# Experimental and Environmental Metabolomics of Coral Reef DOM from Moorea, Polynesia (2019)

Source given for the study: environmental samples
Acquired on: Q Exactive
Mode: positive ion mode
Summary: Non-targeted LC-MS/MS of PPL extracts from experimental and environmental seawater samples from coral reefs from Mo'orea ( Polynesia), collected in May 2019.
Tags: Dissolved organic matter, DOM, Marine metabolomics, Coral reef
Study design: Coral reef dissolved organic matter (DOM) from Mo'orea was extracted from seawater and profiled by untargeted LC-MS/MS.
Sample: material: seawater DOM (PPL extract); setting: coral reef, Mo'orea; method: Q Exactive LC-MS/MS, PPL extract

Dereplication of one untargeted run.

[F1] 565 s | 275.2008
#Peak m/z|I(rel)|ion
81.0701|0.22|C6H9+ (C12H18O2 lost)
95.0856|0.27|C7H11+ (C11H16O2 lost)
105.0700|0.50|C8H9+ (C10H18O2 lost)
115.0755|0.64|C6H11O2+ (C12H16 lost)
119.0856|0.94|C9H11+ (C9H16O2 lost)
121.1013|0.13|C9H13+ (C9H14O2 lost)
133.1013|0.16|C10H13+ (C8H14O2 lost)
145.1013|0.21|C11H13+ (C7H14O2 lost)
147.1169|0.20|C11H15+ (C7H12O2 lost)
159.1170|0.18|C12H15+ (C6H12O2 lost)
169.1013|0.43|
173.1326|0.13|C13H17+ (C5H10O2 lost)
183.1169|0.17|
187.1119|0.14|C13H15O+ (C5H12O lost)
201.1639|0.29|C15H21+ (C3H6O2 lost)
225.1640|0.53|C17H21+ (CH6O2 lost)
243.1746|1.00|C17H23O+ (CH4O lost)
275.2009|0.24|C18H27O2+ precursor
Assignment: The ion is C18H27O2+.

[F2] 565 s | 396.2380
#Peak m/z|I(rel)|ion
143.0837|0.19|
147.1170|0.15|C11H15+
153.0912|0.13|C9H13O2+
189.0912|0.15|C12H13O2+
209.1521|0.19|
255.1732|0.14|
273.1840|0.23|
283.1685|0.26|
291.1952|0.17|C18H27O3+ (C3H7NO3 lost)
301.1794|0.36|C19H25O3+ (C2H9NO3 lost)
315.1953|0.14|C20H27O3+ (CH7NO3 lost)
319.1537|0.15|C18H23O5+ (C3H11NO lost)
319.1902|0.20|C19H27O4+ (C2H7NO2 lost)
329.1751|0.30|C20H25O4+ (CH9NO2 lost)
333.2061|0.15|C20H29O4+ (CH5NO2 lost)
347.1859|1.00|C20H27O5+ (CH7NO lost)
361.2014|0.32|C21H29O5+ (H2O + NH3 lost)
379.2126|0.54|C21H31O6+ (NH3 lost)
Assignment: C21H34NO6+; most likely C21H30O6 as [M+NH4]+. No structure assigned.

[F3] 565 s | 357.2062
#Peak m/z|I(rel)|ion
81.0701|0.47|C6H9+
93.0700|0.56|C7H9+
95.0856|0.57|C7H11+
105.0700|0.56|C8H9+
107.0856|0.47|C8H11+
119.0856|0.55|C9H11+
121.1013|1.00|C9H13+
131.0856|0.50|C10H11+
145.1013|0.53|C11H13+
157.1014|0.52|C12H13+
159.1170|0.53|C12H15+ (C10H14O4 lost)
183.1168|0.48|C14H15+ (C8H14O4 lost)
195.1171|0.70|C15H15+ (C7H14O4 lost)
209.1331|0.59|C16H17+ (C6H12O4 lost)
241.1224|0.45|C16H17O2+ (C6H12O2 lost)
251.1801|0.70|C19H23+ (C3H6O4 lost)
297.1846|0.70|C20H25O2+ (C2H4O2 lost)
357.2067|0.45|C22H29O4+ precursor
Assignment: The ion is C22H29O4+.

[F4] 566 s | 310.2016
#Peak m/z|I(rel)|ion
107.0856|0.61|C8H11+
119.0856|0.41|C9H11+ (C8H17NO4 lost)
133.1012|0.36|C10H13+ (C7H15NO4 lost)
135.0805|0.21|C9H11O+ (C8H17NO3 lost)
159.1169|0.14|C12H15+ (C5H13NO4 lost)
167.1068|0.78|C10H15O2+ (C7H13NO2 lost)
173.1326|0.29|C13H17+ (C4H11NO4 lost)
177.1274|0.14|C12H17O+ (C5H11NO3 lost)
201.1273|0.15|C14H17O+ (C3H11NO3 lost)
215.1433|0.33|C15H19O+ (C2H9NO3 lost)
219.1381|0.16|C14H19O2+ (C3H9NO2 lost)
233.1538|0.56|C15H21O2+ (C2H7NO2 lost)
243.1381|0.36|C16H19O2+ (CH9NO2 lost)
247.1695|0.11|C16H23O2+ (CH5NO2 lost)
261.1488|1.00|C16H21O3+ (CH7NO lost)
275.1646|0.23|C17H23O3+ (H2O + NH3 lost)
275.2006|0.16|
293.1751|0.18|C17H25O4+ (NH3 lost)
Assignment: The ion is C17H28NO4+.

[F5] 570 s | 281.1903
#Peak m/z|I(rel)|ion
81.0715|0.23|
95.0871|0.20|
105.0715|0.28|
119.0872|0.35|
145.1013|0.23|C11H13+ (C9H12O lost)
147.1170|0.34|C11H15+ (C9H10O lost)
155.0857|0.22|C12H11+ (C8H14O lost)
169.1014|0.27|C13H13+ (C7H12O lost)
171.1171|0.23|C13H15+ (C7H10O lost)
183.1170|0.23|C14H15+ (C6H10O lost)
197.1327|0.31|C15H17+ (C5H8O lost)
221.1336|0.95|C17H17+ (C3H8O lost)
225.1280|0.35|C16H17O+ (C4H8 lost)
231.1383|0.25|
239.1434|0.39|C17H19O+ (C3H6 lost)
253.1955|0.27|C19H25+ (CO lost)
263.1794|0.22|C20H23+ (H2O lost)
281.1899|1.00|C20H25O+ precursor
Assignment: The ion is C20H25O+.

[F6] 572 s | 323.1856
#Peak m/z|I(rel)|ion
95.0856|0.47|C7H11+
107.0856|0.58|C8H11+
119.0857|0.50|C9H11+
121.1013|0.52|C9H13+
133.1013|0.49|C10H13+ (C8H14O5 lost)
143.0857|0.46|C11H11+ (C7H16O5 lost)
157.1013|0.68|C12H13+ (C6H14O5 lost)
171.1169|0.49|C13H15+ (C5H12O5 lost)
185.1327|0.66|C14H17+ (C4H10O5 lost)
213.1277|0.65|C15H17O+ (C3H10O4 lost)
227.1434|0.66|C16H19O+ (C2H8O4 lost)
231.1022|0.69|
231.1380|0.59|C15H19O2+ (C3H8O3 lost)
245.1540|0.79|C16H21O2+ (C2H6O3 lost)
255.1384|0.90|C17H19O2+ (CH8O3 lost)
263.1648|0.52|C16H23O3+ (C2H4O2 lost)
273.1490|1.00|C17H21O3+ (CH6O2 lost)
291.1596|0.75|C17H23O4+ (CH4O lost)
Assignment: C18H27O5+; most likely C18H26O5 as [M+H]+. No structure assigned.

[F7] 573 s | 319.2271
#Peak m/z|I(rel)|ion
81.0701|0.40|C6H9+
95.0856|0.34|C7H11+
107.0856|0.36|C8H11+
109.1013|0.42|C8H13+
113.0598|0.40|C6H9O2+
121.1013|0.35|C9H13+ (C11H18O3 lost)
123.1169|0.40|C9H15+ (C11H16O3 lost)
145.1013|0.34|C11H13+ (C9H18O3 lost)
149.0962|0.39|C10H13O+ (C10H18O2 lost)
151.1119|1.00|C10H15O+ (C10H16O2 lost)
157.1014|0.34|C12H13+ (C8H18O3 lost)
159.1171|0.32|C12H15+ (C8H16O3 lost)
171.1169|0.35|C13H15+ (C7H16O3 lost)
195.1017|0.31|C11H15O3+ (C9H16 lost)
287.1287|0.32|
301.1808|0.38|
301.2171|0.57|C20H29O2+ (H2O lost)
319.2273|0.86|C20H31O3+ precursor
Assignment: The ion is C20H31O3+.

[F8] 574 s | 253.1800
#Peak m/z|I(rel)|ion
95.0492|0.15|C6H7O+ (C9H18O2 lost)
95.0856|0.03|
105.0336|0.04|C7H5O+ (C8H20O2 lost)
113.0598|0.06|C6H9O2+ (C9H16O lost)
163.0755|0.04|
179.1068|0.08|C11H15O2+ (C4H10O lost)
197.1173|1.00|C11H17O3+ (C4H8 lost)
203.1796|0.04|
Assignment: C15H25O3+; most likely C15H24O3 as [M+H]+. No structure assigned.

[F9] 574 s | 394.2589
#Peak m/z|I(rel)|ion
81.0701|0.21|C6H9+
95.0856|0.21|C7H11+
105.0700|0.32|C8H9+
107.0856|0.18|C8H11+
109.1013|0.34|C8H13+
119.0857|0.21|C9H11+
129.0183|0.63|C5H5O4+
133.1013|0.21|C10H13+
145.1013|0.30|C11H13+
157.1015|0.20|C12H13+
177.0913|0.23|C11H13O2+
185.0811|0.46|C9H13O4+
197.1327|0.19|C15H17+ (C7H19NO5 lost)
243.1383|0.73|
257.1549|0.24|
299.2004|1.00|C20H27O2+ (C2H9NO3 lost)
345.1688|0.21|
359.2201|0.31|
Assignment: C22H36NO5+; most likely C22H32O5 as [M+NH4]+. No structure assigned.

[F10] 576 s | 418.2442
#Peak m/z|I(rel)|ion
101.0599|0.22|C5H9O2+
111.0442|0.42|C6H7O2+
129.0548|0.53|C6H9O3+
147.0654|0.36|C6H11O4+
183.1019|0.27|C10H15O3+
199.1121|0.08|C14H15O+
201.1123|1.00|C10H17O4+
227.1073|0.11|C15H15O2+ (C5H21NO6 lost)
245.1173|0.11|
255.1021|0.09|
259.1331|0.09|
277.1434|0.07|
287.1282|0.15|C17H19O4+ (C3H17NO4 lost)
305.1384|0.15|C17H21O5+ (C3H15NO3 lost)
329.1599|0.12|C16H25O7+ (C4H11NO lost)
337.1650|0.17|C18H25O6+ (C2H11NO2 lost)
387.2021|0.09|C19H31O8+ (CH5N lost)
401.2190|0.28|C20H33O8+ (NH3 lost)
Assignment: The ion is C20H36NO8+.

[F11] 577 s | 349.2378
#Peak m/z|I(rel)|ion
81.0701|0.40|C6H9+
93.0700|0.36|C7H9+
95.0856|0.54|C7H11+
105.0700|0.33|C8H9+
107.0856|0.52|C8H11+
109.1013|0.57|C8H13+
119.0856|0.44|C9H11+
121.1013|0.41|C9H13+
133.1013|0.43|C10H13+
145.1013|0.48|C11H13+
159.1170|0.44|C12H15+ (C9H18O4 lost)
173.1327|0.32|C13H17+ (C8H16O4 lost)
201.1275|0.32|C14H17O+ (C7H16O3 lost)
229.1229|0.33|
243.2109|0.38|C18H27+ (C3H6O4 lost)
257.1537|0.37|
271.2057|0.61|C19H27O+ (C2H6O3 lost)
299.2009|1.00|C20H27O2+ (CH6O2 lost)
Assignment: C21H33O4+; most likely C21H32O4 as [M+H]+. No structure assigned.

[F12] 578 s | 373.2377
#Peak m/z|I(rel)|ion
99.0805|1.00|C6H11O+
105.0700|0.39|C8H9+
131.0856|0.40|C10H11+
143.0856|0.40|C11H11+
145.1013|0.40|C11H13+
155.0856|0.52|C12H11+
157.1013|0.50|C12H13+
159.1170|0.41|C12H15+
169.1013|0.57|C13H13+
175.1119|0.41|C12H15O+ (C11H18O3 lost)
183.1169|0.67|C14H15+ (C9H18O4 lost)
197.1325|0.89|C15H17+ (C8H16O4 lost)
211.1481|0.47|C16H19+ (C7H14O4 lost)
225.1280|0.47|C16H17O+ (C7H16O3 lost)
225.1635|0.44|C17H21+ (C6H12O4 lost)
253.1951|0.53|C19H25+ (C4H8O4 lost)
263.1797|0.44|C20H23+ (C3H10O4 lost)
281.1902|0.98|C20H25O+ (C3H8O3 lost)
Assignment: The ion is C23H33O4+.

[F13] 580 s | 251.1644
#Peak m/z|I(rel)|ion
131.0856|0.08|C10H11+ (C5H12O3 lost)
145.1012|0.10|C11H13+ (C4H10O3 lost)
173.1326|0.50|C13H17+ (C2H6O3 lost)
191.1431|0.12|C13H19O+ (C2H4O2 lost)
219.1381|1.00|C14H19O2+ (CH4O lost)
251.1648|0.04|C15H23O3+ precursor
Assignment: C15H23O3+; most likely C15H22O3 as [M+H]+. No structure assigned.
Candidates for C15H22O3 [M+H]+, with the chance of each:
  C=C1C2CCC(C)(C)C1CCC(=O)C2C(=O)OC 6%
  3-(2-adamantyl)-2-(methoxymethyl)prop-2-enoic acid, COCC(=CC1C2CC3CC(C2)CC1C3)C(=O)O 4%
  other 90%

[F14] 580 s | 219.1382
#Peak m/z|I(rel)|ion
93.0701|0.04|C7H9+ (C7H10O2 lost)
105.0700|0.07|C8H9+ (C6H10O2 lost)
107.0857|0.05|C8H11+ (C6H8O2 lost)
117.0699|0.04|C9H9+ (C5H10O2 lost)
119.0857|0.12|C9H11+ (C5H8O2 lost)
131.0857|0.29|C10H11+ (C4H8O2 lost)
133.1014|0.07|C10H13+ (C4H6O2 lost)
145.1013|0.38|C11H13+ (C3H6O2 lost)
147.1171|0.05|C11H15+ (C3H4O2 lost)
158.1093|0.05|
159.0807|0.09|C11H11O+ (C3H8O lost)
159.1171|0.15|C12H15+ (C2H4O2 lost)
173.1328|1.00|C13H17+ (CH2O2 lost)
177.0913|0.05|C11H13O2+ (C3H6 lost)
177.1274|0.04|C12H17O+ (C2H2O lost)
191.1433|0.19|C13H19O+ (CO lost)
201.1276|0.10|C14H17O+ (H2O lost)
219.1384|0.83|C14H19O2+ precursor
Assignment: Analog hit: parthenolide | C=C1C(=O)OC2C1CCC(C)=CCCC1(C)OC21 | [M+H-H2O]+ | delta -12.0000 | -C. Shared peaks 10, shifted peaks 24. Ion formula C14H19O2+. The scaffold is a hypothesis. Possibly an in-source product of F13.

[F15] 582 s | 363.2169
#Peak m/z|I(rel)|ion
81.0701|0.14|C6H9+
95.0856|0.20|C7H11+
105.0700|0.32|C8H9+
107.0856|0.16|C8H11+
119.0856|0.24|C9H11+
131.0856|0.18|C10H11+
133.1012|0.21|C10H13+
145.1013|0.29|C11H13+
159.1170|0.15|C12H15+
171.1169|0.14|C13H15+ (C8H16O5 lost)
177.0912|0.20|C11H13O2+ (C10H18O3 lost)
217.1226|0.16|C14H17O2+ (C7H14O3 lost)
267.1746|0.24|C19H23O+ (C2H8O4 lost)
285.1849|0.40|C19H25O2+ (C2H6O3 lost)
295.1695|0.24|C20H23O2+ (CH8O3 lost)
313.1801|1.00|C20H25O3+ (CH6O2 lost)
331.1904|0.31|C20H27O4+ (CH4O lost)
345.2064|0.19|C21H29O4+ (H2O lost)
Assignment: C21H31O5+; most likely C21H30O5 as [M+H]+. No structure assigned.

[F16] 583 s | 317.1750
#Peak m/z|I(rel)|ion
95.0856|0.14|C7H11+
105.0700|0.12|C8H9+
109.1013|0.11|C8H13+
119.0856|0.12|C9H11+ (C10H14O4 lost)
143.0857|0.11|C11H11+ (C8H14O4 lost)
145.1013|0.13|C11H13+ (C8H12O4 lost)
157.1013|0.12|C12H13+ (C7H12O4 lost)
173.0599|0.18|C11H9O2+ (C8H16O2 lost)
177.0912|0.15|C11H13O2+ (C8H12O2 lost)
189.0912|0.18|C12H13O2+ (C7H12O2 lost)
201.0911|0.31|C13H13O2+ (C6H12O2 lost)
211.1482|0.13|C16H19+ (C3H6O4 lost)
215.1071|0.16|C14H15O2+ (C5H10O2 lost)
229.1589|0.19|C16H21O+ (C3H4O3 lost)
257.1538|0.70|C17H21O2+ (C2H4O2 lost)
275.1644|1.00|C17H23O3+ (C2H2O lost)
299.1996|0.13|
317.1736|0.14|C19H25O4+ precursor
Assignment: The ion is C19H25O4+.

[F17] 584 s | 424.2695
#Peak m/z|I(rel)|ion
81.0688|0.30|
95.0842|0.28|
107.0841|0.29|
109.0998|0.33|
119.0842|0.34|
121.0997|0.41|
131.0857|0.32|C10H11+
145.1013|0.32|C11H13+
157.1014|0.29|C12H13+
159.1171|0.33|C12H15+
195.1171|0.34|C15H15+
209.1331|0.27|C16H17+
241.1229|0.32|
251.1801|0.35|
269.1896|0.32|
279.1746|0.31|C20H23O+ (C3H15NO5 lost)
297.1849|1.00|C20H25O2+ (C3H13NO4 lost)
315.1958|0.42|C20H27O3+ (C3H11NO3 lost)
Assignment: C23H38NO6+; most likely C23H34O6 as [M+NH4]+. No structure assigned.

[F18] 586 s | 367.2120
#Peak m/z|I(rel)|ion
81.0701|0.29|C6H9+
93.0700|0.28|C7H9+
95.0856|0.35|C7H11+
107.0857|0.39|C8H11+
119.0857|0.37|C9H11+
121.1013|0.30|C9H13+
133.1013|0.34|C10H13+
145.1013|0.35|C11H13+
157.1013|0.29|C12H13+
159.1170|0.30|C12H15+
185.1326|0.36|C14H17+ (C6H14O6 lost)
227.1433|0.36|
245.1540|0.42|C16H21O2+ (C4H10O4 lost)
255.1384|0.44|C17H19O2+ (C3H12O4 lost)
257.1540|0.28|C17H21O2+ (C3H10O4 lost)
273.1489|1.00|C17H21O3+ (C3H10O3 lost)
305.1753|0.33|C18H25O4+ (C2H6O2 lost)
337.2014|0.38|C19H29O5+ (CH2O lost)
Assignment: The ion is C20H31O6+.

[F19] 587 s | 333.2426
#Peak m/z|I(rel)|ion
81.0701|0.72|C6H9+
93.0699|0.52|C7H9+
95.0856|0.81|C7H11+
105.0699|0.52|C8H9+
107.0855|0.90|C8H11+
109.0648|0.51|C7H9O+
109.1012|0.67|C8H13+
119.0856|0.74|C9H11+
121.1012|0.78|C9H13+
133.1012|0.59|C10H13+
135.1169|0.69|C10H15+ (C11H18O3 lost)
145.1012|0.72|C11H13+ (C10H20O3 lost)
147.1169|0.86|C11H15+ (C10H18O3 lost)
159.1170|0.79|C12H15+ (C9H18O3 lost)
185.1325|0.51|C14H17+ (C7H16O3 lost)
191.1431|0.72|C13H19O+ (C8H14O2 lost)
315.1962|0.59|
333.2429|1.00|C21H33O3+ precursor
Assignment: The ion is C21H33O3+.

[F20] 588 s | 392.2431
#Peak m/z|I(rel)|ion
105.0684|0.31|
107.0840|0.27|
119.0840|0.27|
131.0856|0.21|C10H11+
143.0857|0.21|C11H11+
145.1013|0.40|C11H13+
161.0963|0.21|C11H13O+
189.0912|0.39|C12H13O2+
191.1067|0.25|C12H15O2+
217.1226|0.23|C14H17O2+ (C8H17NO3 lost)
227.1433|0.32|C16H19O+ (C6H15NO4 lost)
255.1383|0.32|
257.1539|0.33|C17H21O2+ (C5H13NO3 lost)
261.1122|0.24|C15H17O4+ (C7H17NO lost)
273.1844|0.24|C18H25O2+ (C4H9NO3 lost)
297.1849|0.63|C20H25O2+ (C2H9NO3 lost)
315.1956|1.00|C20H27O3+ (C2H7NO2 lost)
333.2063|0.37|C20H29O4+ (C2H5NO lost)
Assignment: C22H34NO5+; most likely C22H30O5 as [M+NH4]+. No structure assigned.
